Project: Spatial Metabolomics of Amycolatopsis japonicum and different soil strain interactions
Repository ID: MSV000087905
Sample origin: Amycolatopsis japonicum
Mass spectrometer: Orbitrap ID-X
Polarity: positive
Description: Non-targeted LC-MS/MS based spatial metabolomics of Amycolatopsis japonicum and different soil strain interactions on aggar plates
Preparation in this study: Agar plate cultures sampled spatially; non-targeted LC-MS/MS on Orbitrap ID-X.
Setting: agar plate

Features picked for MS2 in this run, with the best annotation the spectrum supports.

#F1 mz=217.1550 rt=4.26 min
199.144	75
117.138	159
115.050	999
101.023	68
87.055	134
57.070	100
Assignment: C10H21N2O3+; most likely C10H20N2O3 as [M+H]+. No structure assigned. Class: Fatty Acyls. Confidence 1.00.
Peaks: 199.144 C10H19N2O2+ | 117.138 C6H17N2+ | 115.050 C4H7N2O2+ | 101.023 C4H5O3+ | 87.055 C3H7N2O+ | 57.070 C4H9+

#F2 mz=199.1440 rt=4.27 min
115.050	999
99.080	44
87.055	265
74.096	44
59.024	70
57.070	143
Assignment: Ion formula C10H19N2O2+; adduct and structure open. Another ion of the same compound would help confirm this. Confidence 0.90.
Peaks: 115.050 C4H7N2O2+ | 99.080 C6H11O+ | 87.055 C3H7N2O+ | 74.096 C4H12N+ | 57.070 C4H9+

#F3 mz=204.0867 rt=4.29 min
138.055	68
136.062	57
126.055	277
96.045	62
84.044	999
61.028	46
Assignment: Ion formula C8H14NO5+; adduct and structure open. Class: Organooxygen compounds. Confidence 1.00.
Peaks: 138.055 C7H8NO2+ | 126.055 C6H8NO2+ | 96.045 C5H6NO+ | 84.044 C4H6NO+ | 61.028 C2H5O2+

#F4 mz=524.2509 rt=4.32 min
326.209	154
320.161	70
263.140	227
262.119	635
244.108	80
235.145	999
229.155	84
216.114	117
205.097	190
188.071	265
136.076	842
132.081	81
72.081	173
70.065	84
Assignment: C27H34N5O6+; most likely C27H33N5O6 as [M+H]+. No structure assigned. Class: Polypeptides. Confidence 1.00.
Peaks: 320.161 C16H22N3O4+ | 263.140 C14H19N2O3+ | 262.119 C13H16N3O3+ | 244.108 C13H14N3O2+ | 235.145 C13H19N2O2+ | 229.155 C11H21N2O3+ | 216.114 C12H14N3O+ | 205.097 C11H13N2O2+ | 188.071 C11H10NO2+ | 136.076 C8H10NO+ | 132.081 C9H10N+ | 72.081 C4H10N+ | 70.065 C4H8N+
Chance of each structure for C27H33N5O6 [M+H]+: CC(C)C(NC(=O)C(N)Cc1ccc(O)cc1)C(=O)NCC(=O)NC(Cc1c[nH]c2ccccc12)C(=O)O (in silico), p=18% | something else, p=82%

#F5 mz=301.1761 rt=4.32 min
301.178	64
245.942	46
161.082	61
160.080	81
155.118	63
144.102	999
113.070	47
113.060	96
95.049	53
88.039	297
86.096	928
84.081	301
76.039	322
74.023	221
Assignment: Ion formula C14H25N2O5+; adduct and structure open. Class: Carboxylic acids and derivatives. Confidence 0.98.
Peaks: 301.178 C14H25N2O5+ precursor | 155.118 C8H15N2O+ | 144.102 C7H14NO2+ | 113.070 C5H9N2O+ | 113.060 C6H9O2+ | 95.049 C6H7O+ | 88.039 C3H6NO2+ | 86.096 C5H12N+ | 84.081 C5H10N+ | 76.039 C2H6NO2+ | 74.023 C2H4NO2+

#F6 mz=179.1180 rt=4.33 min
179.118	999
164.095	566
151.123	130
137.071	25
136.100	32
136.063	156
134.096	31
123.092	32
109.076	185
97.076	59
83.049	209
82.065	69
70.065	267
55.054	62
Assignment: Ion formula C10H15N2O+; adduct and structure open. Confidence 1.00.
Peaks: 179.118 C10H15N2O+ precursor | 164.095 C9H12N2O+• | 151.123 C9H15N2+ | 137.071 C7H9N2O+ | 136.063 C7H8N2O+• | 134.096 C9H12N+ | 123.092 C7H11N2+ | 109.076 C6H9N2+ | 97.076 C5H9N2+ | 83.049 C5H7O+ | 82.065 C5H8N+ | 70.065 C4H8N+ | 55.054 C4H7+

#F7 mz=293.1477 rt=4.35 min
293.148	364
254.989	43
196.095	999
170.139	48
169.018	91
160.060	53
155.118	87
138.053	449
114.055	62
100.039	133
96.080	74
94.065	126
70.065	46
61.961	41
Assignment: C13H22N2NaO4+; most likely C13H22N2O4 as [M+Na]+. No structure assigned. Class: Carboxylic acids and derivatives. Confidence 0.92.
Peaks: 293.148 C13H22N2NaO4+ precursor | 196.095 C8H15NNaO3+ | 160.060 C6H10NO4+ | 155.118 C8H15N2O+ | 138.053 C5H9NNaO2+ | 114.055 C5H8NO2+ | 100.039 C4H6NO2+ | 96.080 C6H10N+ | 94.065 C6H8N+ | 70.065 C4H8N+
Chance of each structure for C13H22N2O4 [M+Na]+: CC(=O)NC(CC(C)C)C(=O)N1CCCC1C(=O)O, p=7% | CCC(C)C(NC(C)=O)C(=O)N1CCCC1C(=O)O (in silico), p=4% | something else, p=89%

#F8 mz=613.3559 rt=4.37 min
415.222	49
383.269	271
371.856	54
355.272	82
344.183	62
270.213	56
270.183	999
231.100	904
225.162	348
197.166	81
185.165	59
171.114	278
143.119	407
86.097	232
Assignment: C28H49N6O9+; most likely C28H48N6O9 as [M+H]+. No structure assigned. Confidence 0.97.
Peaks: 383.269 C24H35N2O2+ | 231.100 C12H13N3O2+• | 185.165 C10H21N2O+ | 86.097 C5H12N+

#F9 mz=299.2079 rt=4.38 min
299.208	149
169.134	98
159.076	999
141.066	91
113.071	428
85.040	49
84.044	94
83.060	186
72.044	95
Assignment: Ion formula probably C14H27N4O3+. Confidence 0.81.
Peaks: 299.208 C14H27N4O3+ precursor | 169.134 C9H17N2O+ | 159.076 C6H11N2O3+ | 141.066 C6H9N2O2+ | 113.071 C5H9N2O+ | 85.040 C3H5N2O+ | 84.044 C4H6NO+ | 83.060 C4H7N2+ | 72.044 C3H6NO+

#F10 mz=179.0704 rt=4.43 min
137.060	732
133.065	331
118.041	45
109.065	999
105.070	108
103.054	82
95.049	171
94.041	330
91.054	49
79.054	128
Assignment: Level 3: related to the [M+H-H2O]+ ion of Tropic acid, O=C(O)C(CO)c1ccccc1, with +CH2O (+30.0106 Da). Ion formula C10H11O3+. Treat the relationship as a lead only.
Peaks: 137.060 C8H9O2+ | 133.065 C9H9O+ | 109.065 C7H9O+ | 105.070 C8H9+ | 103.054 C8H7+ | 95.049 C6H7O+ | 91.054 C7H7+ | 79.054 C6H7+

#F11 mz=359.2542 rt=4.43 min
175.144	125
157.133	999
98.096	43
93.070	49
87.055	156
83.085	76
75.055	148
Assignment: Ion C18H35N2O5+; neutral C18H34N2O5, RDBE 3; structure open.
Peaks: 175.144 C8H19N2O2+ | 157.133 C8H17N2O+ | 98.096 C6H12N+ | 93.070 C7H9+ | 87.055 C3H7N2O+ | 83.085 C6H11+ | 75.055 C2H7N2O+

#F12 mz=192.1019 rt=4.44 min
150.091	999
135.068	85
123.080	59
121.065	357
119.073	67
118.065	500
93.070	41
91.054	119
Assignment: Ion formula C11H14NO2+; adduct and structure open. Confidence 1.00.
Peaks: 150.091 C9H12NO+ | 123.080 C8H11O+ | 121.065 C8H9O+ | 118.065 C8H8N+ | 93.070 C7H9+ | 91.054 C7H7+

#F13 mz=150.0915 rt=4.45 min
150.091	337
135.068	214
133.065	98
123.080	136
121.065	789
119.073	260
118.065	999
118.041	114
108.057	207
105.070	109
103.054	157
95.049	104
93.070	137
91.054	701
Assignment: Ion formula C9H12NO+; adduct and structure open. Possibly formed in the source. Confidence 1.00.
Peaks: 150.091 C9H12NO+ precursor | 135.068 C8H9NO+• | 133.065 C9H9O+ | 123.080 C8H11O+ | 121.065 C8H9O+ | 119.073 C8H9N+• | 118.065 C8H8N+ | 118.041 C8H6O+• | 108.057 C7H8O+• | 105.070 C8H9+ | 103.054 C8H7+ | 95.049 C6H7O+ | 93.070 C7H9+ | 91.054 C7H7+

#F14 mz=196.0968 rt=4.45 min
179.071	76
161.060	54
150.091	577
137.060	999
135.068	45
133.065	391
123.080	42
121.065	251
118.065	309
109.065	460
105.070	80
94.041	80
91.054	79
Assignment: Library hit: 2-amino-3-(4-methoxyphenyl)propanoic acid; C10H13NO3; [M+H]+; COc1ccc(CC(N)C(=O)O)cc1. A positional isomer or stereoisomer could give the same spectrum. Belongs to Organic acids and derivatives > Carboxylic acids and derivatives.
Peaks: 179.071 C10H11O3+ | 161.060 C10H9O2+ | 150.091 C9H12NO+ | 137.060 C8H9O2+ | 133.065 C9H9O+ | 123.080 C8H11O+ from *Cc1ccc(OC)cc1 | 121.065 C8H9O+ methoxybenzyl | 118.065 C8H8N+ | 109.065 C7H9O+ from *c1ccc(OC)cc1 | 105.070 C8H9+ | 91.054 C7H7+ benzyl/tropylium

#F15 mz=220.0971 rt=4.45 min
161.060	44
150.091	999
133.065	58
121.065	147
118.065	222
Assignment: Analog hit: N-Acetyl-O-methyltyrosine | COc1ccc(CC(NC(C)=O)C(=O)O)cc1 | [M+H]+ | delta -18.0106 | -H2O. That gives C12H14NO3+. The formula is firmer than the structure.
Peaks: 161.060 C10H9O2+ | 150.091 C9H12NO+ | 133.065 C9H9O+ | 121.065 C8H9O+ | 118.065 C8H8N+

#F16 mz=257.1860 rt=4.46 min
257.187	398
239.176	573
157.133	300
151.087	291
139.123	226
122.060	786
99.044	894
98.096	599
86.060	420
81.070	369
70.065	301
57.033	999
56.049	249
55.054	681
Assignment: Ion formula probably C13H25N2O3+. Confidence 0.69.
Peaks: 257.187 C13H25N2O3+ precursor | 239.176 C13H23N2O2+ | 157.133 C8H17N2O+ | 139.123 C8H15N2+ | 122.060 C7H8NO+ | 99.044 C5H7O2+ | 98.096 C6H12N+ | 86.060 C4H8NO+ | 81.070 C6H9+ | 70.065 C4H8N+ | 57.033 C3H5O+ | 56.049 C3H6N+ | 55.054 C4H7+

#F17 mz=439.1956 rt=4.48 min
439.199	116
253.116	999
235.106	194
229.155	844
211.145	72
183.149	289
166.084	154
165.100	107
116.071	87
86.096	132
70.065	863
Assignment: C21H28N4NaO5+; most likely C21H28N4O5 as [M+Na]+. No structure assigned. Another ion of the same compound would help confirm this. Confidence 0.92.
Peaks: 439.199 C21H28N4NaO5+ precursor | 253.116 C10H18N2NaO4+ | 235.106 C10H16N2NaO3+ | 229.155 C11H21N2O3+ | 183.149 C10H19N2O+ | 166.084 C7H13NNaO2+ | 165.100 C7H14N2NaO+ | 116.071 C5H10NO2+ | 86.096 C5H12N+ | 70.065 C4H8N+

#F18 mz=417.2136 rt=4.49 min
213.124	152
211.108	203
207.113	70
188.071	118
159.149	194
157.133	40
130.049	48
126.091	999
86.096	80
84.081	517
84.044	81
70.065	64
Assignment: C21H29N4O5+; most likely C21H28N4O5 as [M+H]+. No structure assigned. Class: Carboxylic acids and derivatives. Confidence 0.97.
Peaks: 213.124 C10H17N2O3+ | 211.108 C10H15N2O3+ | 207.113 C11H15N2O2+ | 188.071 C11H10NO2+ | 159.149 C8H19N2O+ | 157.133 C8H17N2O+ | 130.049 C5H8NO3+ | 126.091 C7H12NO+ | 86.096 C5H12N+ | 84.081 C5H10N+ | 84.044 C4H6NO+ | 70.065 C4H8N+
Chance of each structure for C21H28N4O5 [M+H]+: CC(=O)NCCCCC(NC(C)=O)C(=O)NC(Cc1c[nH]c2ccccc12)C(=O)O (in silico), p=17% | something else, p=83%

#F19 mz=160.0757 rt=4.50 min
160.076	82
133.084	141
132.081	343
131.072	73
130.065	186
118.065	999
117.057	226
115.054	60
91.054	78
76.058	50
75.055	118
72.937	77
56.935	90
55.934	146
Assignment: Ion formula C10H10NO+; adduct and structure open. Class: Indoles and derivatives. Possibly formed in the source. Confidence 1.00.
Peaks: 160.076 C10H10NO+ precursor | 132.081 C9H10N+ | 130.065 C9H8N+ | 118.065 C8H8N+ | 117.057 C8H7N+• | 115.054 C9H7+ | 91.054 C7H7+

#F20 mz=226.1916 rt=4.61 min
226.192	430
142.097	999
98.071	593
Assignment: C12H24N3O+; most likely C12H23N3O as [M+H]+. No structure assigned. Confidence 0.95.
Peaks: 226.192 C12H24N3O+ precursor | 142.097 C6H12N3O+ | 98.071 C4H8N3+

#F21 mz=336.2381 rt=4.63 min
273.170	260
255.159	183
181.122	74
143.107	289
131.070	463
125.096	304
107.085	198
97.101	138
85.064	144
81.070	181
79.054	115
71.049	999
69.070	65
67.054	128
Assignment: C16H34NO6+; most likely C16H30O6 as [M+NH4]+. No structure assigned. Confidence 0.93.
Peaks: 273.170 C14H25O5+ | 255.159 C14H23O4+ | 181.122 C11H17O2+ | 143.107 C8H15O2+ | 131.070 C6H11O3+ | 125.096 C8H13O+ | 107.085 C8H11+ | 97.101 C7H13+ | 85.064 C5H9O+ | 81.070 C6H9+ | 79.054 C6H7+ | 71.049 C4H7O+ | 69.070 C5H9+ | 67.054 C5H7+

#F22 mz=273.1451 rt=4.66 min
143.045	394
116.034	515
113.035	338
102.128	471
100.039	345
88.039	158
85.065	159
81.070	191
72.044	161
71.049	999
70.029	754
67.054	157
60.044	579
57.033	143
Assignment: Best formula C12H20N2O5 as [M+H]+; not identified further.
Peaks: 143.045 C5H7N2O3+ | 116.034 C4H6NO3+ | 113.035 C4H5N2O2+ | 102.128 C6H16N+ | 100.039 C4H6NO2+ | 88.039 C3H6NO2+ | 85.065 C5H9O+ | 81.070 C6H9+ | 72.044 C3H6NO+ | 71.049 C4H7O+ | 70.029 C3H4NO+ | 67.054 C5H7+ | 60.044 C2H6NO+ | 57.033 C3H5O+

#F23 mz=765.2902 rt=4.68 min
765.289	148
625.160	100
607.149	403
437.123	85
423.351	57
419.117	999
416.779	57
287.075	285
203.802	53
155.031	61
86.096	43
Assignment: Not annotated.

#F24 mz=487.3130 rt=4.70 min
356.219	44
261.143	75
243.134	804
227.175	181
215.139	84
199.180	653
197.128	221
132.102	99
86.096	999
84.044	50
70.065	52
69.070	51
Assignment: C23H43N4O7+; most likely C23H42N4O7 as [M+H]+. No structure assigned. Confidence 0.98.
Peaks: 243.134 C11H19N2O4+ | 227.175 C12H23N2O2+ | 215.139 C10H19N2O3+ | 199.180 C11H23N2O+ | 197.128 C10H17N2O2+ | 132.102 C6H14NO2+ | 86.096 C5H12N+ | 84.044 C4H6NO+ | 70.065 C4H8N+ | 69.070 C5H9+

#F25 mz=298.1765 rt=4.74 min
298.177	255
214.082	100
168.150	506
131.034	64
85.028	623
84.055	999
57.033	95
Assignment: Best formula C14H23N3O4 as [M+H]+; not identified further.
Peaks: 298.177 C14H24N3O4+ precursor | 214.082 C8H12N3O4+ | 168.150 C9H18N3+ | 131.034 C5H7O4+ | 85.028 C4H5O2+ | 84.055 C3H6N3+ | 57.033 C3H5O+

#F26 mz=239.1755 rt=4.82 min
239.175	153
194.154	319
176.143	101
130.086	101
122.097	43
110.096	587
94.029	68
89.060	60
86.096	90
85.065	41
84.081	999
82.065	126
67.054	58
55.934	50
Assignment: Ion formula C13H23N2O2+; adduct and structure open. Class: Carboxylic acids and derivatives. Confidence 0.98.
Peaks: 239.175 C13H23N2O2+ precursor | 194.154 C12H20NO+ | 176.143 C12H18N+ | 130.086 C6H12NO2+ | 122.097 C8H12N+ | 110.096 C7H12N+ | 94.029 C5H4NO+ | 86.096 C5H12N+ | 85.065 C5H9O+ | 84.081 C5H10N+ | 82.065 C5H8N+ | 67.054 C5H7+

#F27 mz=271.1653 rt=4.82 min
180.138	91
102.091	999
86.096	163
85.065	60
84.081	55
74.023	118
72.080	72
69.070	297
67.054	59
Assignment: Best formula C13H22N2O4 as [M+H]+; not identified further.
Peaks: 180.138 C11H18NO+ | 102.091 C5H12NO+ | 86.096 C5H12N+ | 85.065 C5H9O+ | 84.081 C5H10N+ | 74.023 C2H4NO2+ | 72.080 C4H10N+ | 69.070 C5H9+ | 67.054 C5H7+

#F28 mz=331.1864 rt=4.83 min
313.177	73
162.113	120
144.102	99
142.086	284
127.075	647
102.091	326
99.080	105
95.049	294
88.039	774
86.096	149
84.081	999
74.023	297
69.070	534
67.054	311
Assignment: C15H27N2O6+; most likely C15H26N2O6 as [M+H]+. No structure assigned. Class: Carboxylic acids and derivatives. Confidence 0.84.
Peaks: 162.113 C7H16NO3+ | 144.102 C7H14NO2+ | 142.086 C7H12NO2+ | 127.075 C7H11O2+ | 102.091 C5H12NO+ | 99.080 C6H11O+ | 95.049 C6H7O+ | 88.039 C3H6NO2+ | 86.096 C5H12N+ | 84.081 C5H10N+ | 74.023 C2H4NO2+ | 69.070 C5H9+ | 67.054 C5H7+

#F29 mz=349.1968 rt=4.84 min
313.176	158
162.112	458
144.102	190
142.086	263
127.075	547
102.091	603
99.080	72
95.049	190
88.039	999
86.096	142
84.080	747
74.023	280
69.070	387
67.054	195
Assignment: Ion formula C15H29N2O7+; adduct and structure open. Another ion of the same compound would help confirm this. Confidence 0.91.
Peaks: 313.176 C15H25N2O5+ | 162.112 C7H16NO3+ | 144.102 C7H14NO2+ | 142.086 C7H12NO2+ | 127.075 C7H11O2+ | 102.091 C5H12NO+ | 99.080 C6H11O+ | 95.049 C6H7O+ | 88.039 C3H6NO2+ | 86.096 C5H12N+ | 84.080 C5H10N+ | 74.023 C2H4NO2+ | 69.070 C5H9+ | 67.054 C5H7+

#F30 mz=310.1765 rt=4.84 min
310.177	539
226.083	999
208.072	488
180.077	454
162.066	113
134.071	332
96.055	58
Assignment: C15H24N3O4+; most likely C15H23N3O4 as [M+H]+. No structure assigned. Class: Carboxylic acids and derivatives. Confidence 0.80.
Peaks: 310.177 C15H24N3O4+ precursor | 226.083 C9H12N3O4+ | 208.072 C9H10N3O3+ | 180.077 C8H10N3O2+ | 162.066 C8H8N3O+ | 134.071 C7H8N3+ | 96.055 C4H6N3+

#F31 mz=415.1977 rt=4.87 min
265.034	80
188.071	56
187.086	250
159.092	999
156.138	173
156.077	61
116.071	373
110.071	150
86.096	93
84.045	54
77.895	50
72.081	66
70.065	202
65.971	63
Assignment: C21H27N4O5+; most likely C21H26N4O5 as [M+H]+. No structure assigned. Confidence 0.96.
Peaks: 188.071 C11H10NO2+ | 187.086 C11H11N2O+ | 159.092 C10H11N2+ | 156.138 C9H18NO+ | 156.077 C6H10N3O2+ | 116.071 C5H10NO2+ | 110.071 C5H8N3+ | 86.096 C5H12N+ | 84.045 C4H6NO+ | 72.081 C4H10N+ | 70.065 C4H8N+

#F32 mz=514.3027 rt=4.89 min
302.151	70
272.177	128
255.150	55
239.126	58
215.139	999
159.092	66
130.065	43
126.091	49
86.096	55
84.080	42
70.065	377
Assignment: C27H40N5O5+; most likely C27H39N5O5 as [M+H]+. No structure assigned. Confidence 0.97.
Peaks: 255.150 C16H19N2O+ | 215.139 C10H19N2O3+ | 159.092 C10H11N2+ | 130.065 C9H8N+ | 126.091 C7H12NO+ | 86.096 C5H12N+ | 84.080 C5H10N+ | 70.065 C4H8N+
Chance of each structure for C27H39N5O5 [M+H]+: CCC(C)C(NC(=O)C(N)Cc1c[nH]c2ccccc12)C(=O)N1CCCC1C(=O)NC(C(=O)O)C(C)C (in silico), p=7% | CC(C)CC(NC(=O)C(N)Cc1c[nH]c2ccccc12)C(=O)N1CCCC1C(=O)NC(C(=O)O)C(C)C (in silico), p=5% | something else, p=88%

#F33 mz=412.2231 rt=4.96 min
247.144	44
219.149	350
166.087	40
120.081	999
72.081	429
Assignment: C23H30N3O4+; most likely C23H29N3O4 as [M+H]+. No structure assigned. Confidence 1.00.
Peaks: 247.144 C14H19N2O2+ | 219.149 C13H19N2O+ | 166.087 C9H12NO2+ | 120.081 C8H10N+ | 72.081 C4H10N+
Chance of each structure for C23H29N3O4 [M+H]+: Val-Phe-Phe, CC(C)C(N)C(=O)NC(Cc1ccccc1)C(=O)NC(Cc1ccccc1)C(=O)O, p=30% | Phe-Val-Phe, CC(C)C(NC(=O)C(N)Cc1ccccc1)C(=O)NC(Cc1ccccc1)C(=O)O, p=4% | something else, p=66%
